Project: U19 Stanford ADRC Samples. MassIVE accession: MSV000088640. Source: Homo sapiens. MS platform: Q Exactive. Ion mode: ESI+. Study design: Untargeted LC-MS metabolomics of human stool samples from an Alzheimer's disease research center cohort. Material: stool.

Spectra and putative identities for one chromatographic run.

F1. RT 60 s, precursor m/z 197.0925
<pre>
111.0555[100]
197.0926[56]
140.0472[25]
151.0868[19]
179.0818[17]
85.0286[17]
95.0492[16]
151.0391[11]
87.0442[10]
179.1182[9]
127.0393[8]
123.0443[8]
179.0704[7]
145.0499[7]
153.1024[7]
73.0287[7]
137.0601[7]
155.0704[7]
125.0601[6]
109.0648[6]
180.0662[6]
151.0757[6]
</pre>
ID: The ion is C9H13N2O3+. (p = 0.98).
Peaks:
- 197.0926 C9H13N2O3+ precursor
- 180.0662 C9H10NO3+
- 179.0818 C9H11N2O2+
- 155.0704 C8H11O3+
- 153.1024 C8H13N2O+
- 151.0868 C8H11N2O+
- 151.0391 C8H7O3+
- 140.0472 C7H8O3+•
- 137.0601 C8H9O2+
- 127.0393 C6H7O3+
- 125.0601 C7H9O2+
- 123.0443 C7H7O2+
- 111.0555 C5H7N2O+
- 109.0648 C7H9O+
- 95.0492 C6H7O+
- 87.0442 C4H7O2+
- 85.0286 C4H5O2+
- 73.0287 C3H5O2+

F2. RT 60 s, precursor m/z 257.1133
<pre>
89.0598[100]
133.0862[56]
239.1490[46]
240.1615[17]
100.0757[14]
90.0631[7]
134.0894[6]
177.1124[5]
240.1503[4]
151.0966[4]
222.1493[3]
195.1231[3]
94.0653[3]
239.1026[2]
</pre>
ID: The ion is C11H17N2O5+. Another ion of the same compound would help confirm this. (p = 0.96).
Peaks:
- 133.0862 C6H13O3+
- 100.0757 C5H10NO+
- 89.0598 C4H9O2+

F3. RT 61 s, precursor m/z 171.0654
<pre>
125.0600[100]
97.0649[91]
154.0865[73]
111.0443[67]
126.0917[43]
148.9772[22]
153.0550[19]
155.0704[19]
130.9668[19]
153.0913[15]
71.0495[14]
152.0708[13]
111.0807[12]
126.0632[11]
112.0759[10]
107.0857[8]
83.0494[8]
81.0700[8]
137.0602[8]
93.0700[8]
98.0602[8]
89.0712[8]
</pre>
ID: C8H11O4+; most likely C8H10O4 as [M+H]+. No structure assigned. (p = 0.91).
Peaks:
- 153.0550 C8H9O3+
- 125.0600 C7H9O2+
- 111.0443 C6H7O2+
- 97.0649 C6H9O+
- 93.0700 C7H9+
- 83.0494 C5H7O+
- 81.0700 C6H9+
- 71.0495 C4H7O+

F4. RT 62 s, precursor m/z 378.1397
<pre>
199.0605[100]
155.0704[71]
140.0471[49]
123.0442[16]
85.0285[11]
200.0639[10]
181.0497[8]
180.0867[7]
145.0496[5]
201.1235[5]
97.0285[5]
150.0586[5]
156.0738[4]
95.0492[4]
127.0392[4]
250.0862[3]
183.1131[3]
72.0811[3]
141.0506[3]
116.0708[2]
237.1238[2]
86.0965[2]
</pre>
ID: [M+NH4]+ of C15H20O10: Glucosyringic acid, COc1cc(C(=O)O)cc(OC)c1OC1OC(CO)C(O)C(O)C1O, or an isomer much like it. Likely class: Tannins. (p = 0.93).
Structure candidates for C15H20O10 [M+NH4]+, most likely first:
- Glucosyringic acid, COc1cc(C(=O)O)cc(OC)c1OC1OC(CO)C(O)C(O)C1O, p=0.40
- Benzoic acid + 1O, 2MeO, O-Hex, COc1cc(C(=O)OC2OC(CO)C(O)C(O)C2O)cc(OC)c1O, p=0.12
- something else, p=0.48
Peaks:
- 199.0605 C9H11O5+
- 181.0497 C9H9O4+
- 180.0867 C6H14NO5+
- 155.0704 C8H11O3+
- 145.0496 C6H9O4+
- 140.0471 C7H8O3+•
- 123.0442 C7H7O2+
- 97.0285 C5H5O2+
- 95.0492 C6H7O+
- 85.0285 C4H5O2+

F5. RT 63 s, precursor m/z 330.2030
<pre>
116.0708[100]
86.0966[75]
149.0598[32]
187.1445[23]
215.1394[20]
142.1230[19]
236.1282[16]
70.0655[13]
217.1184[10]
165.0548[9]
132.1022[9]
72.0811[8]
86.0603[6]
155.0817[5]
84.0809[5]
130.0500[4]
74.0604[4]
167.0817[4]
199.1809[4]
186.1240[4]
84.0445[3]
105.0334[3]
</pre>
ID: C15H28N3O5+; most likely C15H27N3O5 as [M+H]+. No structure assigned. Likely class: Carboxylic acids and derivatives. (p = 0.95).
Structure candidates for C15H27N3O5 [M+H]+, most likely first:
- Thr-Ile-Pro, CCC(C)C(NC(=O)C(N)C(C)O)C(=O)N1CCCC1C(=O)O, p=0.08
- Thr-Leu-Pro, CC(C)CC(NC(=O)C(N)C(C)O)C(=O)N1CCCC1C(=O)O, p=0.04
- something else, p=0.88
Peaks:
- 236.1282 C13H18NO3+
- 217.1184 C9H17N2O4+
- 215.1394 C10H19N2O3+
- 187.1445 C9H19N2O2+
- 165.0548 C9H9O3+
- 155.0817 C7H11N2O2+
- 149.0598 C9H9O2+
- 142.1230 C8H16NO+
- 132.1022 C6H14NO2+
- 130.0500 C5H8NO3+
- 116.0708 C5H10NO2+
- 86.0966 C5H12N+
- 86.0603 C4H8NO+
- 84.0809 C5H10N+
- 74.0604 C3H8NO+
- 72.0811 C4H10N+
- 70.0655 C4H8N+

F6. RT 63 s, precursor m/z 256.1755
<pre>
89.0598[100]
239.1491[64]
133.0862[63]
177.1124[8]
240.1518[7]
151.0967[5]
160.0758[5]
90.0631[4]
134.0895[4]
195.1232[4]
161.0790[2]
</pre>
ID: pentaethylene glycol, OCCOCCOCCOCCOCCO; C10H22O6, [M+NH4]+. No standard was run. Likely class: Organooxygen compounds. (p = 0.91).
Structure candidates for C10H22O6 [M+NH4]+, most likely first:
- pentaethylene glycol, OCCOCCOCCOCCOCCO, p=0.91
- something else, p=0.09
Peaks:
- 239.1491 C10H23O6+
- 177.1124 C8H17O4+ from *CCOCCOCCOCCO
- 151.0967 C6H15O4+ from *OCCOCCOCCO
- 133.0862 C6H13O3+ from *CCOCCOCCO
- 89.0598 C4H9O2+ from *CCOCCO

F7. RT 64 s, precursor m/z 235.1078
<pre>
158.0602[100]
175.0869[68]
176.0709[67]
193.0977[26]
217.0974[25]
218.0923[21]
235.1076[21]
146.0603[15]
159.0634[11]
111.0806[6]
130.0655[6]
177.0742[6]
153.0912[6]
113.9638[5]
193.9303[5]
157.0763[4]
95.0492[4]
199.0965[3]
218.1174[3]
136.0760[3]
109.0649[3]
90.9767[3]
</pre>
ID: C12H15N2O3+; most likely C12H14N2O3 as [M+H]+. No structure assigned. (p = 0.80).
Peaks:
- 235.1076 C12H15N2O3+ precursor
- 217.0974 C12H13N2O2+
- 193.0977 C10H13N2O2+
- 176.0709 C10H10NO2+
- 175.0869 C10H11N2O+
- 158.0602 C10H8NO+
- 157.0763 C10H9N2+
- 153.0912 C9H13O2+
- 146.0603 C9H8NO+
- 130.0655 C9H8N+
- 111.0806 C7H11O+

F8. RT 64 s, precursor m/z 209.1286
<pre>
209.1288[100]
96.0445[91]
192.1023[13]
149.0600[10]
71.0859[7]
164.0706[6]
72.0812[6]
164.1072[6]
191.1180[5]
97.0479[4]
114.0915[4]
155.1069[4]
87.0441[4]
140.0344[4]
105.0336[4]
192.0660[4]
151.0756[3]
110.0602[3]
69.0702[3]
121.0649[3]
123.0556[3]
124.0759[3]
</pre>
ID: The ion is C11H17N2O2+. (p = 0.98).
Peaks:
- 209.1288 C11H17N2O2+ precursor
- 192.1023 C11H14NO2+
- 191.1180 C11H15N2O+
- 164.1072 C10H14NO+
- 164.0706 C9H10NO2+
- 155.1069 C9H15O2+
- 149.0600 C9H9O2+
- 114.0915 C6H12NO+
- 105.0336 C7H5O+
- 96.0445 C5H6NO+
- 87.0441 C4H7O2+
- 72.0812 C4H10N+
- 71.0859 C5H11+

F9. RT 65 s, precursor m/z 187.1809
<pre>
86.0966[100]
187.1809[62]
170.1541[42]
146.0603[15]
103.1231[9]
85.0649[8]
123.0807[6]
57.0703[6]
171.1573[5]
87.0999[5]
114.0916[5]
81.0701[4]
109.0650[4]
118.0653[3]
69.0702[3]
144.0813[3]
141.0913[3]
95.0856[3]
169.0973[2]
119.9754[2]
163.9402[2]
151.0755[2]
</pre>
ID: C10H23N2O+; most likely C10H22N2O as [M+H]+. No structure assigned. Likely class: Carboximidic acids and derivatives. (p = 0.98).
Peaks:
- 187.1809 C10H23N2O+ precursor
- 170.1541 C10H20NO+
- 114.0916 C6H12NO+
- 103.1231 C5H15N2+
- 86.0966 C5H12N+
- 85.0649 C5H9O+
- 81.0701 C6H9+
- 57.0703 C4H9+

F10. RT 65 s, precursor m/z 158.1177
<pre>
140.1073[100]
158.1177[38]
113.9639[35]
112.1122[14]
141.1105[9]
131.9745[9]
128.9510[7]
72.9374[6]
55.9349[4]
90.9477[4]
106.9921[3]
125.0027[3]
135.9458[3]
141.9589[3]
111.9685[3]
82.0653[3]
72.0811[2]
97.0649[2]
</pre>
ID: The ion is C8H16NO2+. (p = 1.00).
Peaks:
- 158.1177 C8H16NO2+ precursor
- 140.1073 C8H14NO+
- 112.1122 C7H14N+

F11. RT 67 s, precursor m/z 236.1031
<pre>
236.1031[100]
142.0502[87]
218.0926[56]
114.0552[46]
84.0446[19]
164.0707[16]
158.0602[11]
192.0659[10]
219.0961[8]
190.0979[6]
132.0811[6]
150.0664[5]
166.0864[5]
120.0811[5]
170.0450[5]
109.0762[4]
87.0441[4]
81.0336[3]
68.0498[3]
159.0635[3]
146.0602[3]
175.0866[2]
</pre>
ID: The ion is C11H14N3O3+. (p = 0.95).
Peaks:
- 236.1031 C11H14N3O3+ precursor
- 218.0926 C11H12N3O2+
- 192.0659 C10H10NO3+
- 190.0979 C10H12N3O+
- 166.0864 C9H12NO2+
- 164.0707 C9H10NO2+
- 158.0602 C10H8NO+
- 150.0664 C7H8N3O+
- 142.0502 C6H8NO3+
- 132.0811 C9H10N+
- 120.0811 C8H10N+
- 114.0552 C5H8NO2+
- 109.0762 C6H9N2+
- 87.0441 C4H7O2+
- 84.0446 C4H6NO+

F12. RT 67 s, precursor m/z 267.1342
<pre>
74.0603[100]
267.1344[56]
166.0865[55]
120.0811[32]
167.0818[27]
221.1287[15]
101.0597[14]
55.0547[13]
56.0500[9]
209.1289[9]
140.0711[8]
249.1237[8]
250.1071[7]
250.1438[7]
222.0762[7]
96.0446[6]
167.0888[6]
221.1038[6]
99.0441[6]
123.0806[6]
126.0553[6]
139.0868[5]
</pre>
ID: C13H18N2O4, [M+H]+: H-Thr-Phe-OH or an isomer (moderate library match). CC(O)C(N)C(=O)NC(Cc1ccccc1)C(=O)O. Compound class: Organic acids and derivatives > Carboxylic acids and derivatives.
Peaks:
- 267.1344 C13H19N2O4+ precursor
- 249.1237 C13H17N2O3+
- 221.1287 C12H17N2O2+
- 166.0865 C9H12NO2+
- 120.0811 C8H10N+
- 74.0603 C3H8NO+
- 56.0500 C3H6N+
